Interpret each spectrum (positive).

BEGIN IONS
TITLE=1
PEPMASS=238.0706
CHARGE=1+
81.034 10 C5H5O+
84.045 10 C4H6NO+
97.029 13 C5H5O2+
109.029 58 C6H5O2+
114.055 5 C5H8NO2+
126.055 5 C6H8NO2+
127.040 6 C6H7O3+
128.071 3
130.050 6 C5H8NO3+
142.050 8 C6H8NO3+ loss of C5H4O2
154.050 34 C7H8NO3+ loss of C4H4O2
164.071 31 C9H10NO2+ loss of C2H2O3
174.076 16
192.066 98 C10H10NO3+ loss of CH2O2
193.069 3
210.076 10 C10H12NO4+ loss of CO
220.061 3
238.071 100 precursor
END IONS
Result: The ion is C11H12NO5+. Likely class: Carboxylic acids and derivatives. RT 3.1 min.

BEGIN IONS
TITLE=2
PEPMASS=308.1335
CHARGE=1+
70.066 8 C4H8N+
73.029 10 C3H5O2+
84.045 100 C4H6NO+
85.029 10 C4H5O2+
97.029 22 C5H5O2+
115.039 12 C5H7O3+
130.050 23 C5H8NO3+
186.970 10
192.066 17 C10H10NO3+
194.081 8 C10H12NO3+
198.969 8
212.093 7 C10H14NO4+ loss of C2H8O4
216.087 10 C9H14NO5+ loss of C3H8O3
244.083 32 C10H14NO6+ loss of C2H8O2
272.113 11
290.088 36
290.124 23 C12H20NO7+ loss of H2O
291.098 15
END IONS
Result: The ion is C12H22NO8+. RT 3.1 min.

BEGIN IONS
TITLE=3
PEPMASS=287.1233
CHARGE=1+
73.029 15 C3H5O2+
126.055 9 C6H8NO2+
138.055 19 C7H8NO2+
156.066 57 C7H10NO3+
161.071 17 C9H9N2O+
163.087 7 C9H11N2O+
179.082 8 C9H11N2O2+
191.082 33 C10H11N2O2+ loss of C2H8O4
197.092 9
203.082 11 C11H11N2O2+ loss of CH8O4
205.098 8 C11H13N2O2+ loss of CH6O4
209.093 58 C10H13N2O3+ loss of C2H6O3
221.092 6 C11H13N2O3+ loss of CH6O3
233.093 18 C12H13N2O3+ loss of 3 H2O
251.103 31 C12H15N2O4+ loss of 2 H2O
269.114 32 C12H17N2O5+ loss of H2O
270.097 13
287.125 100 precursor
END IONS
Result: The ion is C12H19N2O6+. Likely class: Diazines. RT 3.1 min.

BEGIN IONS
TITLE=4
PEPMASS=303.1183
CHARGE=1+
70.066 93 C4H8N+
71.069 32
72.082 26 C4H10N+
128.071 100 C6H10NO2+
142.050 5 C6H8NO3+
143.118 12 C7H15N2O+
169.134 47 C9H17N2O+
170.138 91
171.113 6 C8H15N2O2+
182.082 6 C9H12NO3+
194.082 5 C10H12NO3+
197.129 10 C10H17N2O2+
198.132 26
205.083 6 C7H13N2O5+ loss of C5H6O2
206.122 7
239.105 6
257.113 46
285.108 20 C12H17N2O6+ loss of H2O
END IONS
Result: Ion C12H19N2O7+, likely [M+H]+ of C12H18N2O7; structure open. RT 3.1 min.

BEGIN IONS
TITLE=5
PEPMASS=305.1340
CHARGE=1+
72.082 8 C4H10N+
97.029 4 C5H5O2+
126.092 4 C7H12NO+
144.102 20 C7H14NO2+
149.072 3 C8H9N2O+
191.082 18 C10H11N2O2+
209.093 14 C10H13N2O3+ loss of C2H8O4
215.082 5 C12H11N2O2+ loss of H10O5
215.104 6 C9H15N2O4+ loss of C3H6O3
221.129 4
227.103 42 C10H15N2O4+ loss of C2H6O3
233.093 16 C12H13N2O3+ loss of H8O4
239.103 3 C11H15N2O4+ loss of CH6O3
251.103 13 C12H15N2O4+ loss of 3 H2O
269.114 21 C12H17N2O5+ loss of 2 H2O
287.125 36 C12H19N2O6+ loss of H2O
288.107 4
305.136 100 precursor
END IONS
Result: The ion is C12H21N2O7+. This ion alone may not settle the call. RT 3.2 min.

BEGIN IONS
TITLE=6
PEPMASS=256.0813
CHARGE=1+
81.034 3
84.045 14 C4H6NO+
97.029 100 C5H5O2+
109.029 6 C6H5O2+
112.051 3
114.056 7 C5H8NO2+
126.056 2
127.039 18 C6H7O3+
130.050 15 C5H8NO3+
142.050 17 C6H8NO3+
154.050 4 C7H8NO3+
164.071 3
180.066 4
192.065 7 C10H10NO3+ loss of CH2O2 + H2O
210.075 4
226.072 6 C10H12NO5+ loss of CH2O
238.071 14 C11H12NO5+ loss of H2O
256.083 19 precursor
END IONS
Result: The ion is C11H14NO6+. Likely class: Carboxylic acids and derivatives. RT 3.2 min.

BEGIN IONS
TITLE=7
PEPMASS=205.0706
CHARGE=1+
60.045 73
61.029 13 C2H5O2+
69.034 61 C4H5O+
72.082 40
73.029 22 C3H5O2+
81.034 46 C5H5O+
85.029 100 C4H5O2+
88.040 12
97.029 87 C5H5O2+
99.045 43 C5H7O2+
109.029 54 C6H5O2+ loss of C2H8O4
118.087 54
127.039 59 C6H7O3+ loss of C2H6O3
133.045 13
134.045 13
151.055 64
159.113 45
187.019 12
END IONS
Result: The ion is C8H13O6+. RT 3.2 min.

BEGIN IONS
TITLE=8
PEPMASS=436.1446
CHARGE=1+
85.029 10 C4H5O2+
97.029 33 C5H5O2+
109.029 8 C6H5O2+
127.039 11 C6H7O3+
130.050 100 C5H8NO3+
142.050 11 C6H8NO3+
184.029 7
184.050 11
192.066 16 C10H10NO3+
205.055 35
208.061 7 C10H10NO4+
226.072 28 C10H12NO5+
228.075 28
238.072 86 C11H12NO5+
256.082 36 C11H14NO6+
274.093 11 C11H16NO7+
305.135 21
307.071 37 C14H13NO7+•
END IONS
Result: The ion is C17H26NO12+. RT 3.2 min.

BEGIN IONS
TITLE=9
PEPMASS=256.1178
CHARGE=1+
70.066 3
81.034 3
84.045 14 C4H6NO+
97.029 100 C5H5O2+
109.029 7 C6H5O2+
112.051 4
114.056 7 C5H8NO2+
127.039 16 C6H7O3+
130.050 14 C5H8NO3+
142.050 16 C6H8NO3+
154.051 4 C7H8NO3+
164.070 2
180.066 4
192.066 8 C10H10NO3+ loss of C2H8O2
210.075 5
226.072 6 C10H12NO5+ loss of C2H6
238.071 14
256.121 10 precursor
END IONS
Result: The ion is C12H18NO5+. RT 3.2 min.

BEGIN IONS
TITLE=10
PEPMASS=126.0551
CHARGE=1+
53.039 4
55.019 4
55.055 1
57.034 1
69.034 2
70.066 1
71.050 4 C4H7O+ loss of C2HNO
74.021 1
80.050 3
81.034 11 C5H5O+ loss of CH3NO
83.026 1
84.045 2
84.961 2
98.061 3
99.045 3
108.045 100 C6H6NO+ loss of H2O
109.029 24 C6H5O2+ loss of NH3
126.055 80 precursor
END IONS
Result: The ion is C6H8NO2+. RT 3.2 min.

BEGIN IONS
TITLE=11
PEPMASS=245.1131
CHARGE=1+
70.066 38 C4H8N+
84.045 45 C4H6NO+
88.040 52 C3H6NO2+
113.022 17
116.071 40 C5H10NO2+
120.081 18 C8H10N+
126.055 42 C6H8NO2+
167.082 21 C8H11N2O2+ loss of C2H6O3
168.066 25 C8H10NO3+ loss of C2H7NO2
179.082 33 C9H11N2O2+ loss of CH6O3
181.098 31 C9H13N2O2+ loss of CH2O2 + H2O
191.082 24 C10H11N2O2+ loss of 3 H2O
197.093 54 C9H13N2O3+ loss of CH4O2
209.093 41 C10H13N2O3+ loss of 2 H2O
227.068 42
227.104 74 C10H15N2O4+ loss of H2O
227.141 30
245.115 100 precursor
END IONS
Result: The ion is C10H17N2O5+. RT 3.2 min.

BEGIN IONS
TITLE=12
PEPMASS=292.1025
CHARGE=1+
70.066 15 C4H8N+
84.045 62 C4H6NO+
97.029 26 C5H5O2+
124.076 23 C7H10NO+
126.056 19 C6H8NO2+
127.040 48 C6H7O3+
130.050 100 C5H8NO3+
154.050 20 C7H8NO3+
172.061 41 C7H10NO4+
178.087 21 C10H12NO2+
214.071 16 C9H12NO5+ loss of C2H6O3
219.019 15
232.082 16 C9H14NO6+ loss of C2H4O2
238.071 19 C11H12NO5+ loss of 3 H2O
247.050 24
256.119 19
265.060 67
274.131 37
END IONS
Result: The ion is C11H18NO8+. RT 3.2 min.

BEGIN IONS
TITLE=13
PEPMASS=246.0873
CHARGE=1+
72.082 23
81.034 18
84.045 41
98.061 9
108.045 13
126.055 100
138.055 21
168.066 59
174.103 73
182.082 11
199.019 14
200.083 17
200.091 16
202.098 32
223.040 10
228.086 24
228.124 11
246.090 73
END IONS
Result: Not annotated. RT 3.3 min.

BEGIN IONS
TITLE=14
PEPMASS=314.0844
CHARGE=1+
70.066 5 C4H8N+
85.029 6 C4H5O2+
97.029 5 C5H5O2+
150.092 7 C9H12NO+
152.057 5 C4H10NO5+
153.042 4
164.107 4
176.108 7
183.113 4
218.119 5
224.054 12 C8H11NNaO5+ loss of C3H6O3
260.128 7
267.135 6
278.140 10
296.075 61 C11H15NNaO7+ loss of H2O
296.114 5
296.151 12
314.085 100 precursor
END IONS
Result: The ion is C11H17NNaO8+. This ion alone may not settle the call. RT 3.3 min.

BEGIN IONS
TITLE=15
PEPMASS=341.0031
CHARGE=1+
61.029 4
69.034 4
70.066 8
73.029 5 C3H5O2+
81.034 30 C5H5O+
85.029 15 C4H5O2+
98.985 100 H4O4P+
99.045 17 C5H7O2+
109.029 58 C6H5O2+
127.039 17 C6H7O3+
145.050 7 C6H9O4+
156.077 11
170.015 4
225.017 31
243.027 11 C6H12O8P+ loss of H3PO4
244.130 7
322.994 10 C6H13O11P2+ loss of H2O
341.004 21 precursor
END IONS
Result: Ion C6H15O12P2+, likely [M+H]+ of C6H14O12P2; structure open. Likely class: Organooxygen compounds. RT 3.3 min.
Candidates for C6H14O12P2 [M+H]+, with the chance of each: 1,6-di-O-phosphono-fructose, O=C(COP(=O)(O)O)C(O)C(O)C(O)COP(=O)(O)O: 16%; Fosfructose, O=P(O)(O)OCC1OC(O)(COP(=O)(O)O)C(O)C1O: 14%; 1D-Myo-inositol 1,3-bisphosphate, O=P(O)(O)OC1C(O)C(O)C(O)C(OP(=O)(O)O)C1O: 9%; Glucose-1,6-diphosphate, O=P(O)(O)OCC1OC(OP(=O)(O)O)C(O)C(O)C1O: 7%; O=P(O)(O)OCC1OC(O)C(OP(=O)(O)O)C(O)C1O (in silico): 4%; none of these: 50%

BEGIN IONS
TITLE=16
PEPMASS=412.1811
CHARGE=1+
57.034 6 C3H5O+
73.029 17 C3H5O2+
85.029 7 C4H5O2+
97.029 10 C5H5O2+
118.087 6 C5H12NO2+
127.039 5 C6H7O3+
130.087 9 C6H12NO2+
156.077 7
196.098 5 C10H14NO3+
216.124 23 C10H18NO4+
234.133 9
244.119 66 C11H18NO5+
262.129 100 C11H20NO6+
328.148 5
348.165 6
376.161 10 C16H26NO9+ loss of 2 H2O
394.175 21
412.178 19
END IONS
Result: Ion C16H30NO11+, likely [M+H]+ of C16H29NO11; structure open. Likely class: Carboxylic acids and derivatives. RT 3.3 min.

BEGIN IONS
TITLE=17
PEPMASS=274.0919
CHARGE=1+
84.045 12 C4H6NO+
97.029 57 C5H5O2+
109.029 9 C6H5O2+
114.056 5 C5H8NO2+
124.076 3
127.039 7 C6H7O3+
130.050 100 C5H8NO3+
142.050 21 C6H8NO3+
154.050 6 C7H8NO3+
164.071 5 C9H10NO2+
192.066 19 C10H10NO3+ loss of CH6O4
210.076 6 C10H12NO4+ loss of CH2O2 + H2O
226.072 14 C10H12NO5+ loss of CH4O2
228.087 3
238.072 58 C11H12NO5+ loss of 2 H2O
256.082 14 C11H14NO6+ loss of H2O
256.118 5
274.093 4 precursor
END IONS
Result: The ion is C11H16NO7+. Likely class: Carboxylic acids and derivatives. RT 3.3 min.
Candidates for C11H17NO8 [M+H-H2O]+, with the chance of each: N-Fructosyl pyroglutamate, O=C(O)C1CCC(=O)N1CC1(O)OC(CO)C(O)C1O: 12%; O=C(O)C1CCC(=O)N1CC1(O)OCC(O)C(O)C1O: 7%; O=C(CN1C(=O)CCC1C(=O)O)C(O)C(O)C(O)CO: 4%; none of these: 77%

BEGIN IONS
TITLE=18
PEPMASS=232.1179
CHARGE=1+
69.034 6 C4H5O+
70.066 4
85.029 5 C4H5O2+
88.076 73 C4H10NO+
97.029 8 C5H5O2+
100.076 35 C5H10NO+
114.055 4
127.039 16 C6H7O3+
143.058 10
154.087 6 C8H12NO2+ loss of C2H6O3
161.069 6
166.087 10 C9H12NO2+ loss of CH6O3
168.066 9 C8H10NO3+ loss of C2H8O2
170.081 4 C8H12NO3+ loss of C2H6O2
172.097 5 C8H14NO3+ loss of C2H4O2
186.076 7 C8H12NO4+ loss of C2H6O
214.108 100 C10H16NO4+ loss of H2O
232.118 94 precursor
END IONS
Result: The ion is C10H18NO5+. RT 3.3 min.

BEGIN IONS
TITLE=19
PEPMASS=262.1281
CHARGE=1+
72.082 13 C4H10N+
90.056 15 C3H8NO2+
97.029 69 C5H5O2+
118.050 38 C4H8NO3+
130.050 57 C5H8NO3+
130.087 26 C6H12NO2+
143.058 17
152.071 59 C8H10NO2+
159.113 18
168.066 12 C8H10NO3+ loss of C3H10O3
170.082 28 C8H12NO3+ loss of C3H8O3
198.077 19 C9H12NO4+ loss of C2H8O2
198.112 17 C10H16NO3+ loss of CH2O2 + H2O
216.087 100 C9H14NO5+ loss of C2H6O
216.123 41 C10H18NO4+ loss of CH2O2
226.071 19
244.119 32 C11H18NO5+ loss of H2O
262.128 21 precursor
END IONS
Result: The ion is C11H20NO6+. Likely class: Carboxylic acids and derivatives. RT 3.4 min.

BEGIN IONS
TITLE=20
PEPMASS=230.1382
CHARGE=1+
70.066 9 C4H8N+
86.061 10 C4H8NO+
86.097 5 C5H12N+
97.029 5 C5H5O2+
100.076 100 C5H10NO+
108.045 26 C6H6NO+
114.092 10 C6H12NO+
124.040 21 C6H6NO2+
126.055 6 C6H8NO2+
142.087 6 C7H12NO2+ loss of C4H8O2
143.091 8
164.071 7 C9H10NO2+ loss of C2H10O2
184.110 21
194.082 6
212.057 11
212.091 10
212.127 6
213.160 6
END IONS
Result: The ion is C11H20NO4+. RT 3.4 min.

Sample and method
Source given for the study: cereal vinegar sediment (food)
Acquired on: Q Exactive HF-X
Study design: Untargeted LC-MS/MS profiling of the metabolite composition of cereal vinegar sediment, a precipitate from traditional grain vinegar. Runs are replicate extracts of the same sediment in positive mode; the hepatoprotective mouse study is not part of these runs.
This injection: method: positive mode, HSS T3, Q Exactive HF-X; extract: 80% methanol; material: cereal vinegar sediment
Data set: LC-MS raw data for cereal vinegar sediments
Tags: cereal vinegar sediment, LC-MS
MassIVE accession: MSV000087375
